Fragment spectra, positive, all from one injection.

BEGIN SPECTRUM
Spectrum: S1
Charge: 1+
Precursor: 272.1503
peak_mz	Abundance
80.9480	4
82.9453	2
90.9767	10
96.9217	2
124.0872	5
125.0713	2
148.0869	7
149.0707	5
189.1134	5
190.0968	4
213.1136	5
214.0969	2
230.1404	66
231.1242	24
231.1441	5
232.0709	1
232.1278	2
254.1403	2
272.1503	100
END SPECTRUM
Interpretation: Composition C14H18N5O+; not identified further. This ion alone may not settle the call. Confidence 0.97. Retention 490 s.

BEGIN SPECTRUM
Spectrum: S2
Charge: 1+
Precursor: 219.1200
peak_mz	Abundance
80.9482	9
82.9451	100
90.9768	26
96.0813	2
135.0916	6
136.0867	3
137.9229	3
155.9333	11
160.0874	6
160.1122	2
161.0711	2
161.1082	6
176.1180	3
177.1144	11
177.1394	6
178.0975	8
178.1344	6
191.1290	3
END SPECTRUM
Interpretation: Unassigned. Retention 491 s.

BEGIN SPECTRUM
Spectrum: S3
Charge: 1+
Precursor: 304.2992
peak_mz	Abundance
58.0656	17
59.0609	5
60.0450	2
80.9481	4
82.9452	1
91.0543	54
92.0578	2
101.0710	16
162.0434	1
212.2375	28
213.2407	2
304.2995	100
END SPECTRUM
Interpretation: Fragment formulas: 212.2375 C14H30N+, 91.0543 C7H7+, 58.0656 C3H8N+. Benzododecinium, CCCCCCCCCCCC[N+](C)(C)Cc1ccccc1 or a close isomer (C21H38N, [M]+). Confidence 0.95. Retention 491 s.
Structure candidates for C21H38N [M]+, most likely first: 0.48 Benzododecinium, CCCCCCCCCCCC[N+](C)(C)Cc1ccccc1; 0.52 other

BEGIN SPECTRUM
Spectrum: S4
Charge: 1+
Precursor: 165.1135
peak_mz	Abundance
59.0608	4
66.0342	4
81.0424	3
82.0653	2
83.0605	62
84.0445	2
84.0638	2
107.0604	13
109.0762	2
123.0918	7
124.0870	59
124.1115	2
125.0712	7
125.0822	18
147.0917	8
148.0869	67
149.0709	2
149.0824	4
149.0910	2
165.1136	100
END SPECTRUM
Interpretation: Fragments: 148.0869 C8H10N3+, 125.0822 C5H9N4+, 124.0870 C6H10N3+, 123.0918 C7H11N2+, 107.0604 C6H7N2+, 83.0605 C4H7N2+. Composition C8H13N4+; not identified further. Confidence 1.00. Retention 493 s.

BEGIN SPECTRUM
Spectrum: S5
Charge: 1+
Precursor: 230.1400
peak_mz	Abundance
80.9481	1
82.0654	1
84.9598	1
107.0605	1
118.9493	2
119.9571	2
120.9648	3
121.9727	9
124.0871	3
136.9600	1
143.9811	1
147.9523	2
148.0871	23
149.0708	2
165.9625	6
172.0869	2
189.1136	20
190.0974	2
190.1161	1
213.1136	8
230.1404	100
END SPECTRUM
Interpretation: Composition C12H16N5+; not identified further. Confidence 0.94. Retention 495 s.

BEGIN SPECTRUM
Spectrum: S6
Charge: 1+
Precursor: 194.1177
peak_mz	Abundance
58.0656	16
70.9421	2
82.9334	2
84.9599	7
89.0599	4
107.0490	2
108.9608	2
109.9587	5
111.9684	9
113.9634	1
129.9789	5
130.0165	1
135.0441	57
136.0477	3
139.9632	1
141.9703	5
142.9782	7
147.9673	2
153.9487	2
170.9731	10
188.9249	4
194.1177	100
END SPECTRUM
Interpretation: Assigned ions: 135.0441 C8H7O2+, 58.0656 C3H8N+. Composition C11H16NO2+; not identified further. Confidence 0.99. Retention 501 s.
Structure candidates, most likely first: 0.06 4-[2-(methylamino)propyl]benzoic acid, CNC(C)Cc1ccc(C(=O)O)cc1 as [M+H]+; 0.06 3,4-Methylenedioxy-N-methylamphetamine (MDMA), CNC(C)Cc1ccc2c(c1)OCO2 as [M+H]+; 0.05 (4-carboxyphenyl)methyl-trimethylazanium, C[N+](C)(C)Cc1ccc(C(=O)O)cc1 as [M]+; 0.83 other

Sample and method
Source given for the study: environmental samples
Mass spectrometer: Q Exactive
Preparation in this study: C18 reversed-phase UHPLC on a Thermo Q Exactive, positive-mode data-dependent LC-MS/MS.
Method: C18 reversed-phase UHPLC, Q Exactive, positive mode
Study: EMP 500 Metabolomics
Accession: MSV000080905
